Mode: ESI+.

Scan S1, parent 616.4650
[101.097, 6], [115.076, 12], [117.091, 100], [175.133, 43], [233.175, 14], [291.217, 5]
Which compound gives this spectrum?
PPG (10), CC(O)COC(C)COC(C)COC(C)COC(C)COC(C)COC(C)COC(C)COC(C)COC(C)CO or a close isomer (C30H62O11, [M+NH4]+). (p = 0.94). tR 6.0 min.
Candidates for C30H62O11 [M+NH4]+, with the chance of each: PPG (10), CC(O)COC(C)COC(C)COC(C)COC(C)COC(C)COC(C)COC(C)COC(C)COC(C)CO (0.48); CC(O)COC(C)COC(C)COC(C)COC(C)COCC(C)OCC(C)OCC(C)OCC(C)OCC(C)O (0.10); none of these (0.42)
Assigned peaks: m/z 291.217 C15H31O5+; m/z 233.175 C12H25O4+; m/z 175.133 C9H19O3+; m/z 117.091 C6H13O2+; m/z 115.076 C6H11O2+; m/z 101.097 C6H13O+

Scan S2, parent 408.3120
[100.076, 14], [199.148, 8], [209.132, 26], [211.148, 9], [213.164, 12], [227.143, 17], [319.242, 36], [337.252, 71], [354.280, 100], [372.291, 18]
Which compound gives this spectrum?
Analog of glycocholic acid (CC(CCC(=O)NCC(=O)O)C1CCC2C3C(O)CC4CC(O)CCC4(C)C3CC(O)C12C); mass difference -58.0055, -C2H2O2. Ion C24H42NO4+, neutral C24H41NO4. The link is tentative. tR 5.6 min.
Assigned peaks: m/z 372.291 C24H38NO2+ (2 H2O lost); m/z 354.280 C24H36NO+ (3 H2O lost); m/z 337.252 C24H33O+ (H9NO3 lost); m/z 319.242 C24H31+ (H11NO4 lost); m/z 213.164 C16H21+; m/z 211.148 C16H19+; m/z 209.132 C16H17+; m/z 199.148 C15H19+; m/z 100.076 C5H10NO+

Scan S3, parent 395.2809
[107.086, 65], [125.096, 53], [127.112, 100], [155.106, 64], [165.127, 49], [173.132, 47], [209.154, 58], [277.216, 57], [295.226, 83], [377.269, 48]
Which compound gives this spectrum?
Ion formula C23H39O5+; adduct and structure open. (p = 0.98). tR 5.8 min.
Assigned peaks: m/z 377.269 C23H37O4+ (H2O lost); m/z 295.226 C18H31O3+; m/z 277.216 C18H29O2+; m/z 209.154 C13H21O2+; m/z 173.132 C13H17+; m/z 165.127 C11H17O+; m/z 155.106 C9H15O2+; m/z 127.112 C8H15O+; m/z 125.096 C8H13O+; m/z 107.086 C8H11+

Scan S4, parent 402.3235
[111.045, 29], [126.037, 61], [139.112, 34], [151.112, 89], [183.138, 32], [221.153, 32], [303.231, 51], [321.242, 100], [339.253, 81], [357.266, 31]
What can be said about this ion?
Ion formula C22H44NO5+; adduct and structure open. (p = 0.98). tR 5.4 min.
Assigned peaks: m/z 339.253 C20H35O4+ (C2H9NO lost); m/z 321.242 C20H33O3+ (C2H11NO2 lost); m/z 303.231 C20H31O2+ (C2H13NO3 lost); m/z 221.153 C14H21O2+; m/z 183.138 C11H19O2+; m/z 151.112 C10H15O+; m/z 139.112 C9H15O+; m/z 111.045 C6H7O2+

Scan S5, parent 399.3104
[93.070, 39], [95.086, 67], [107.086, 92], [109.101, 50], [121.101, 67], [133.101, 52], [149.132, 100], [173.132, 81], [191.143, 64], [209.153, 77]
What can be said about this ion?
Tentative composition C23H43O5+. This ion alone may not settle the call. (p = 0.63). tR 5.6 min.
Assigned peaks: m/z 209.153 C13H21O2+; m/z 191.143 C13H19O+; m/z 173.132 C13H17+; m/z 149.132 C11H17+; m/z 133.101 C10H13+; m/z 121.101 C9H13+; m/z 109.101 C8H13+; m/z 107.086 C8H11+; m/z 95.086 C7H11+; m/z 93.070 C7H9+

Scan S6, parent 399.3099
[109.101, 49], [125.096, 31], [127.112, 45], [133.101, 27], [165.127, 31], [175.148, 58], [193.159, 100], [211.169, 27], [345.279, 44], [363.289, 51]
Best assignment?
Tentative composition C23H43O5+. (p = 0.59). tR 6.0 min.
Assigned peaks: m/z 363.289 C23H39O3+ (2 H2O lost); m/z 345.279 C23H37O2+ (3 H2O lost); m/z 211.169 C13H23O2+; m/z 193.159 C13H21O+; m/z 175.148 C13H19+; m/z 165.127 C11H17O+; m/z 133.101 C10H13+; m/z 127.112 C8H15O+; m/z 125.096 C8H13O+; m/z 109.101 C8H13+

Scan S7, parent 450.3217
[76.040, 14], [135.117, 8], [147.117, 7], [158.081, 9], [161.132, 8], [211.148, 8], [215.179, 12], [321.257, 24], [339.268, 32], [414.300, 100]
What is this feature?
Glycoursodeoxycholic acid, CC(CCC(=O)NCC(=O)O)C1CCC2C3C(O)CC4CC(O)CCC4(C)C3CCC12C or a close isomer (C26H43NO5, [M+H]+). (p = 0.98). tR 6.2 min.
Candidates for C26H43NO5 [M+H]+, with the chance of each: glycodeoxycholic acid, CC(CCC(=O)NCC(=O)O)C1CCC2C3CCC4CC(O)CCC4(C)C3CC(O)C12C (0.30); Glycoursodeoxycholic acid, CC(CCC(=O)NCC(=O)O)C1CCC2C3C(O)CC4CC(O)CCC4(C)C3CCC12C (0.11); none of these (0.59)
Assigned peaks: m/z 414.300 C26H40NO3+ (2 H2O lost); m/z 339.268 C24H35O+; m/z 321.257 C24H33+; m/z 215.179 C16H23+; m/z 211.148 C16H19+; m/z 161.132 C12H17+; m/z 158.081 C7H12NO3+; m/z 147.117 C11H15+; m/z 135.117 C10H15+; m/z 76.040 C2H6NO2+

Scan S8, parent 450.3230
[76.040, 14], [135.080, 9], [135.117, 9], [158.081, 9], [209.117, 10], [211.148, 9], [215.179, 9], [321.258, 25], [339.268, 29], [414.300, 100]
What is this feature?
Glycoursodeoxycholic acid, CC(CCC(=O)NCC(=O)O)C1CCC2C3C(O)CC4CC(O)CCC4(C)C3CCC12C or a close isomer (C26H43NO5, [M+H]+). Likely class: Steroids and steroid derivatives. (p = 0.97). tR 6.3 min.
Candidates for C26H43NO5 [M+H]+, with the chance of each: glycodeoxycholic acid, CC(CCC(=O)NCC(=O)O)C1CCC2C3CCC4CC(O)CCC4(C)C3CC(O)C12C (0.30); Glycoursodeoxycholic acid, CC(CCC(=O)NCC(=O)O)C1CCC2C3C(O)CC4CC(O)CCC4(C)C3CCC12C (0.11); none of these (0.59)
Assigned peaks: m/z 414.300 C26H40NO3+ (2 H2O lost); m/z 339.268 C24H35O+; m/z 321.258 C24H33+; m/z 215.179 C16H23+; m/z 211.148 C16H19+; m/z 209.117 C12H17O3+; m/z 158.081 C7H12NO3+; m/z 135.117 C10H15+; m/z 135.080 C9H11O+; m/z 76.040 C2H6NO2+

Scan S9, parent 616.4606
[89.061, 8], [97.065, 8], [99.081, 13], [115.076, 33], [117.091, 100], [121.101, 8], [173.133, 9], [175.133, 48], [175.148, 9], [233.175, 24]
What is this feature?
PPG (10), CC(O)COC(C)COC(C)COC(C)COC(C)COC(C)COC(C)COC(C)COC(C)COC(C)CO or a close isomer (C30H62O11, [M+NH4]+). (p = 0.91). tR 6.2 min.
Candidates for C30H62O11 [M+NH4]+, with the chance of each: PPG (10), CC(O)COC(C)COC(C)COC(C)COC(C)COC(C)COC(C)COC(C)COC(C)COC(C)CO (0.46); CC(O)COC(C)COC(C)COC(C)COC(C)COCC(C)OCC(C)OCC(C)OCC(C)OCC(C)O (0.10); none of these (0.44)
Assigned peaks: m/z 233.175 C12H25O4+; m/z 175.148 C13H19+; m/z 175.133 C9H19O3+; m/z 173.133 C13H17+; m/z 121.101 C9H13+; m/z 117.091 C6H13O2+; m/z 115.076 C6H11O2+; m/z 99.081 C6H11O+; m/z 97.065 C6H9O+; m/z 89.061 C4H9O2+

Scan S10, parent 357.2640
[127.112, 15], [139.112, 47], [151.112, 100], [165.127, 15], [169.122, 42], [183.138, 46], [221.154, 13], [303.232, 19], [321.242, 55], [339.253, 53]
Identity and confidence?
C20H37O5+; most likely C20H36O5 as [M+H]+. No structure assigned. (p = 0.89). tR 5.5 min.
Candidates for C20H36O5 [M+H]+, with the chance of each: Lagochilin, CC1CCC2C(C)(CO)C(O)CCC2(C)C12CCC(CO)(CCO)O2 (0.09); CC(C)(O)C1CCC(C)(C2CCC(C3(C)CCC(C(C)(C)O)O3)O2)O1 (0.04); none of these (0.87)
Assigned peaks: m/z 339.253 C20H35O4+ (H2O lost); m/z 321.242 C20H33O3+ (2 H2O lost); m/z 303.232 C20H31O2+ (3 H2O lost); m/z 183.138 C11H19O2+; m/z 169.122 C10H17O2+; m/z 165.127 C11H17O+; m/z 151.112 C10H15O+; m/z 139.112 C9H15O+; m/z 127.112 C8H15O+

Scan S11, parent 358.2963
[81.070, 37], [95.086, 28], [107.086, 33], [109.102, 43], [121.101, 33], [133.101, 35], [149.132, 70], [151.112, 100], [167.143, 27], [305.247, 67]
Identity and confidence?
C20H40NO4+; most likely C20H36O4 as [M+NH4]+. No structure assigned. (p = 0.92). tR 6.1 min.
Assigned peaks: m/z 305.247 C20H33O2+ (2 H2O + NH3 lost); m/z 167.143 C11H19O+; m/z 151.112 C10H15O+; m/z 149.132 C11H17+; m/z 133.101 C10H13+; m/z 121.101 C9H13+; m/z 109.102 C8H13+; m/z 107.086 C8H11+; m/z 95.086 C7H11+; m/z 81.070 C6H9+

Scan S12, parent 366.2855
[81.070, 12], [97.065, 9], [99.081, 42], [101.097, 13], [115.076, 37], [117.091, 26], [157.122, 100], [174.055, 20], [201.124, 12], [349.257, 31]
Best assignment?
C18H40NO6+; most likely C18H36O6 as [M+NH4]+. No structure assigned. (p = 0.93). tR 5.9 min.
Candidates for C18H36O6 [M+NH4]+, with the chance of each: C=CCOCC(C)OCC(C)OCC(C)OCC(C)OCC(C)O (0.17); CC1COC(C)COC(C)COC(C)COC(C)COC(C)CO1 (0.11); 1,5,9,13,17,21-hexaoxacyclotetracosane, C1COCCCOCCCOCCCOCCCOCCCOC1 (0.07); C=CCOC(C)COC(C)COC(C)COC(C)COC(C)CO (0.04); none of these (0.61)
Assigned peaks: m/z 349.257 C18H37O6+ (NH3 lost); m/z 157.122 C9H17O2+; m/z 117.091 C6H13O2+; m/z 115.076 C6H11O2+; m/z 101.097 C6H13O+; m/z 99.081 C6H11O+; m/z 97.065 C6H9O+; m/z 81.070 C6H9+

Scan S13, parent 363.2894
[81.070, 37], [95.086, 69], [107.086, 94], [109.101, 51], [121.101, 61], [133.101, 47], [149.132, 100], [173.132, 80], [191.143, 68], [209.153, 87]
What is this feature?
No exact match. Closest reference: FA 20:3 ([M+H]+ 307.2632), shifted by +56.0262 (+C3H4O). So [M+H]+ of C23H38O3. The scaffold is a hypothesis. tR 5.6 min.
Assigned peaks: m/z 209.153 C13H21O2+; m/z 191.143 C13H19O+; m/z 173.132 C13H17+; m/z 149.132 C11H17+; m/z 133.101 C10H13+; m/z 121.101 C9H13+; m/z 109.101 C8H13+; m/z 107.086 C8H11+; m/z 95.086 C7H11+; m/z 81.070 C6H9+

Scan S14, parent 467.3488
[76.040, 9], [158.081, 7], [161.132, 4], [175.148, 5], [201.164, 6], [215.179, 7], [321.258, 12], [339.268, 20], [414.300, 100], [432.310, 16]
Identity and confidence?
Formula C26H43NO5, ion [M+NH4]+. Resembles Glycoursodeoxycholic acid (CC(CCC(=O)NCC(=O)O)C1CCC2C3C(O)CC4CC(O)CCC4(C)C3CCC12C) but not peak for peak; possibly an isomer. tR 6.1 min.
Assigned peaks: m/z 432.310 C26H42NO4+ (H2O + NH3 lost); m/z 414.300 C26H40NO3+ (2 H2O + NH3 lost); m/z 339.268 C24H35O+; m/z 321.258 C24H33+; m/z 215.179 C16H23+; m/z 201.164 C15H21+; m/z 175.148 C13H19+; m/z 161.132 C12H17+; m/z 158.081 C7H12NO3+; m/z 76.040 C2H6NO2+

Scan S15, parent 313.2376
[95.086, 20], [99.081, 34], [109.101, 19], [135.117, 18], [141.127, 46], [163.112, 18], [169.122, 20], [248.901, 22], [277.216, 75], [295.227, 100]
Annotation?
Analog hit: FA 18:2;O | [M+H]+ | delta +15.9949 | +O. Formula C18H32O4, [M+H]+. The scaffold is a hypothesis. tR 5.9 min.
Assigned peaks: m/z 295.227 C18H31O3+ (H2O lost); m/z 277.216 C18H29O2+ (2 H2O lost); m/z 169.122 C10H17O2+; m/z 163.112 C11H15O+; m/z 135.117 C10H15+; m/z 109.101 C8H13+; m/z 99.081 C6H11O+; m/z 95.086 C7H11+

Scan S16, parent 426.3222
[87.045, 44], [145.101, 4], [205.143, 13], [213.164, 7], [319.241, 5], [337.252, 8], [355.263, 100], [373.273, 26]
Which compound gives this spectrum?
Level 3: C24H40O5 | [M+NH4]+ | cholic acid or isomer | C1(O)CCC2(C)C(C1)CC(O)C1C2CC(O)C2(C)C(C(C)CCC(=O)O)CCC12. tR 5.2 min.
Assigned peaks: m/z 373.273 C24H37O3+ (2 H2O + NH3 lost); m/z 355.263 C24H35O2+ (H9NO3 lost); m/z 337.252 C24H33O+ (H11NO4 lost); m/z 213.164 C16H21+; m/z 145.101 C11H13+

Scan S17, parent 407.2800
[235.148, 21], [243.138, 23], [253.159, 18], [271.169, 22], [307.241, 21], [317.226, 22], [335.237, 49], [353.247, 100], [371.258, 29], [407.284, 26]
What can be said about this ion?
Putatively 3-alpha-7-beta-12-keto (C24H38O5, [M+H]+): CC(CCC(=O)O)C1CCC2C3C(O)CC4CC(O)CCC4(C)C3CC(=O)C12C. tR 5.7 min.
Assigned peaks: m/z 407.284 C24H39O5+ (precursor); m/z 371.258 C24H35O3+ (2 H2O lost); m/z 353.247 C24H33O2+ (3 H2O lost); m/z 335.237 C24H31O+ (H8O4 lost); m/z 317.226 C24H29+ (H10O5 lost); m/z 307.241 C23H31+

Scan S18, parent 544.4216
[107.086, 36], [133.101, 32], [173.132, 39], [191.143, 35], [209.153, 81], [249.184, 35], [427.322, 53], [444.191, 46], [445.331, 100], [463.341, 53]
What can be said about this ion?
C30H58NO7+; most likely C30H54O7 as [M+NH4]+. No structure assigned. (p = 0.97). tR 5.7 min.
Assigned peaks: m/z 463.341 C28H47O5+ (C2H11NO2 lost); m/z 445.331 C28H45O4+ (C2H13NO3 lost); m/z 427.322 C28H43O3+; m/z 249.184 C16H25O2+; m/z 209.153 C13H21O2+; m/z 191.143 C13H19O+; m/z 173.132 C13H17+; m/z 133.101 C10H13+; m/z 107.086 C8H11+

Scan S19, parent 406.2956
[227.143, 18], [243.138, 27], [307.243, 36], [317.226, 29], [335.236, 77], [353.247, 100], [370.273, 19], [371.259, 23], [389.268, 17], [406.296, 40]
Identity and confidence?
Ion formula C24H40NO4+; adduct and structure open. (p = 0.98). tR 5.2 min.
Assigned peaks: m/z 406.296 C24H40NO4+ (precursor); m/z 389.268 C24H37O4+ (NH3 lost); m/z 371.259 C24H35O3+ (H2O + NH3 lost); m/z 370.273 C24H36NO2+ (2 H2O lost); m/z 353.247 C24H33O2+ (2 H2O + NH3 lost); m/z 335.236 C24H31O+ (H9NO3 lost); m/z 317.226 C24H29+ (H11NO4 lost); m/z 307.243 C23H31+ (CH9NO4 lost)

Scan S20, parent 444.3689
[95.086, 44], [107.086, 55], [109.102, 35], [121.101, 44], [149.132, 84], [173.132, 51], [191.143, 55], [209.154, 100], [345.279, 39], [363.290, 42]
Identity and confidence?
The ion is best explained as C25H50NO5+. tR 5.7 min.
Assigned peaks: m/z 363.290 C23H39O3+ (C2H11NO2 lost); m/z 345.279 C23H37O2+ (C2H13NO3 lost); m/z 209.154 C13H21O2+; m/z 191.143 C13H19O+; m/z 173.132 C13H17+; m/z 149.132 C11H17+; m/z 121.101 C9H13+; m/z 109.102 C8H13+; m/z 107.086 C8H11+; m/z 95.086 C7H11+

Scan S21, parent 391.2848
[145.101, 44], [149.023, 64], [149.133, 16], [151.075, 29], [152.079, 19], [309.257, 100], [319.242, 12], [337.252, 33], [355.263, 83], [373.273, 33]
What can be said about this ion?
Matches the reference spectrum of 12-Ketolithocholic acid. Formula C24H38O4, ion [M+H]+, structure CC(CCC(=O)O)C1CCC2C3CCC4CC(O)CCC4(C)C3CC(=O)C12C. tR 6.3 min.
Assigned peaks: m/z 373.273 C24H37O3+ (H2O lost); m/z 355.263 C24H35O2+ (2 H2O lost); m/z 337.252 C24H33O+ (3 H2O lost); m/z 319.242 C24H31+ (H8O4 lost); m/z 309.257 C23H33+ (CH6O4 lost); m/z 149.133 C11H17+; m/z 149.023 C8H5O3+; m/z 145.101 C11H13+

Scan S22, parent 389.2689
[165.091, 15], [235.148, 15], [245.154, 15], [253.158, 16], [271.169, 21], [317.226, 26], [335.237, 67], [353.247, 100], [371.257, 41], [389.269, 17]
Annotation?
Ion formula C24H37O4+; adduct and structure open. (p = 1.00). tR 5.7 min.
Assigned peaks: m/z 389.269 C24H37O4+ (precursor); m/z 371.257 C24H35O3+ (H2O lost); m/z 353.247 C24H33O2+ (2 H2O lost); m/z 335.237 C24H31O+ (3 H2O lost); m/z 317.226 C24H29+ (H8O4 lost); m/z 271.169 C18H23O2+; m/z 245.154 C16H21O2+; m/z 165.091 C10H13O2+

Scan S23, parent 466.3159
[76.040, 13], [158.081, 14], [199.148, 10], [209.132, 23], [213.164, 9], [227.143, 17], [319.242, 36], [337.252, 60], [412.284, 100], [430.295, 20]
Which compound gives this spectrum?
[M+H]+ of glycocholic acid (C26H43NO6); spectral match. CC(CCC(=O)NCC(=O)O)C1CCC2C3C(O)CC4CC(O)CCC4(C)C3CC(O)C12C. tR 5.5 min.
Assigned peaks: m/z 430.295 C26H40NO4+ (2 H2O lost); m/z 412.284 C26H38NO3+ (3 H2O lost); m/z 337.252 C24H33O+; m/z 319.242 C24H31+; m/z 227.143 C16H19O+; m/z 213.164 C16H21+; m/z 209.132 C16H17+; m/z 199.148 C15H19+; m/z 158.081 C7H12NO3+ from *C(C)CCC(=O)NCC(=O)O; m/z 76.040 C2H6NO2+

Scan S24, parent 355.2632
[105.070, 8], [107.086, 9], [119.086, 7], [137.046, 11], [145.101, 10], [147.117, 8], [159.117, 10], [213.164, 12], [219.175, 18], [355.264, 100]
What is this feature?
C24H35O2+; most likely C24H38O4 as [M+H-2H2O]+. No structure assigned. (p = 0.93). tR 6.1 min.
Candidates for C24H38O4 [M+H-2H2O]+, with the chance of each: Apocholic acid, CC(CCC(=O)O)C1CCC2=C3CCC4CC(O)CCC4(C)C3CC(O)C21C (0.24); CC(CCC(=O)O)C1CCC2C3C(O)CC4CCC=CC4(C)C3CC(O)C12C (0.12); none of these (0.64)
Assigned peaks: m/z 355.264 C24H35O2+ (precursor); m/z 219.175 C15H23O+; m/z 213.164 C16H21+; m/z 159.117 C12H15+; m/z 147.117 C11H15+; m/z 145.101 C11H13+; m/z 119.086 C9H11+; m/z 107.086 C8H11+; m/z 105.070 C8H9+

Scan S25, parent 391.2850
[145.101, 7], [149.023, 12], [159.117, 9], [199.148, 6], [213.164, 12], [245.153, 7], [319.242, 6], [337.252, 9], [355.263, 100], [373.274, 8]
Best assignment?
[M+H-H2O]+, C24H40O5, CC(CCC(=O)O)C1CCC2C3C(O)CC4CC(O)CCC4(C)C3CC(O)C12C, cholic acid [level 2]. tR 6.1 min.
Assigned peaks: m/z 373.274 C24H37O3+ (H2O lost); m/z 355.263 C24H35O2+ (2 H2O lost); m/z 337.252 C24H33O+ (3 H2O lost); m/z 319.242 C24H31+ (H8O4 lost); m/z 245.153 C16H21O2+; m/z 213.164 C16H21+; m/z 199.148 C15H19+; m/z 159.117 C12H15+; m/z 149.023 C8H5O3+; m/z 145.101 C11H13+

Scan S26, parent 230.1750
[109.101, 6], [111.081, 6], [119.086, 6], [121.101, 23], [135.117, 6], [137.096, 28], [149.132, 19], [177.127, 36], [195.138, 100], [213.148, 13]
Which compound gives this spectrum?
C12H24NO3+; most likely C12H20O3 as [M+NH4]+. No structure assigned. (p = 0.97). tR 5.1 min.
Assigned peaks: m/z 213.148 C12H21O3+ (NH3 lost); m/z 195.138 C12H19O2+ (H2O + NH3 lost); m/z 177.127 C12H17O+ (2 H2O + NH3 lost); m/z 149.132 C11H17+ (CH7NO3 lost); m/z 137.096 C9H13O+ (C3H11NO2 lost); m/z 135.117 C10H15+ (C2H9NO3 lost); m/z 121.101 C9H13+; m/z 119.086 C9H11+; m/z 111.081 C7H11O+; m/z 109.101 C8H13+

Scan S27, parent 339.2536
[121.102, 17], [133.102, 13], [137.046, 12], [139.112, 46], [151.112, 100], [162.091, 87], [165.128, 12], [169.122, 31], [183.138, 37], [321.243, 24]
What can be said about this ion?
Ion formula C20H35O4+; adduct and structure open. (p = 1.00). tR 5.4 min.
Assigned peaks: m/z 321.243 C20H33O3+ (H2O lost); m/z 183.138 C11H19O2+; m/z 169.122 C10H17O2+; m/z 165.128 C11H17O+; m/z 151.112 C10H15O+; m/z 139.112 C9H15O+; m/z 133.102 C10H13+; m/z 121.102 C9H13+

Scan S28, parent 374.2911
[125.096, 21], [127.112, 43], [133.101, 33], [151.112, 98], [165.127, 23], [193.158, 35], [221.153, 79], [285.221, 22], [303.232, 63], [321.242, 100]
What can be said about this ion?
C20H40NO5+; most likely C20H36O5 as [M+NH4]+. No structure assigned. (p = 0.91). tR 5.1 min.
Assigned peaks: m/z 321.242 C20H33O3+ (2 H2O + NH3 lost); m/z 303.232 C20H31O2+ (H9NO3 lost); m/z 285.221 C20H29O+ (H11NO4 lost); m/z 193.158 C13H21O+; m/z 165.127 C11H17O+; m/z 151.112 C10H15O+; m/z 133.101 C10H13+; m/z 127.112 C8H15O+; m/z 125.096 C8H13O+

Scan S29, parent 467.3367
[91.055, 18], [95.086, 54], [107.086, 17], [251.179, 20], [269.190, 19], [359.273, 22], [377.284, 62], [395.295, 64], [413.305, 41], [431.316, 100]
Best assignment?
Ion formula C27H47O6+; adduct and structure open. (p = 1.00). tR 5.1 min.
Assigned peaks: m/z 431.316 C27H43O4+ (2 H2O lost); m/z 413.305 C27H41O3+ (3 H2O lost); m/z 395.295 C27H39O2+ (H8O4 lost); m/z 377.284 C27H37O+ (H10O5 lost); m/z 251.179 C19H23+; m/z 107.086 C8H11+; m/z 95.086 C7H11+; m/z 91.055 C7H7+

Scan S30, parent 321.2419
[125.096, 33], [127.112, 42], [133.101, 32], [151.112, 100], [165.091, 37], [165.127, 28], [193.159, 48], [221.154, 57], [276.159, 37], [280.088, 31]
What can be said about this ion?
Ion formula C20H33O3+; adduct and structure open. (p = 1.00). tR 5.1 min.
Assigned peaks: m/z 221.154 C14H21O2+; m/z 193.159 C13H21O+; m/z 165.127 C11H17O+; m/z 165.091 C10H13O2+; m/z 151.112 C10H15O+; m/z 133.101 C10H13+; m/z 127.112 C8H15O+; m/z 125.096 C8H13O+

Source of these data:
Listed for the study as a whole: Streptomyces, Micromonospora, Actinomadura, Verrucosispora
Acquired on: Q Exactive
Extract: ethyl acetate
Strain: PTE-039
Medium: medium A1
Time: 7 days
Method: Q Exactive, C18, positive mode
Material: bacterial culture crude extract
Dataset: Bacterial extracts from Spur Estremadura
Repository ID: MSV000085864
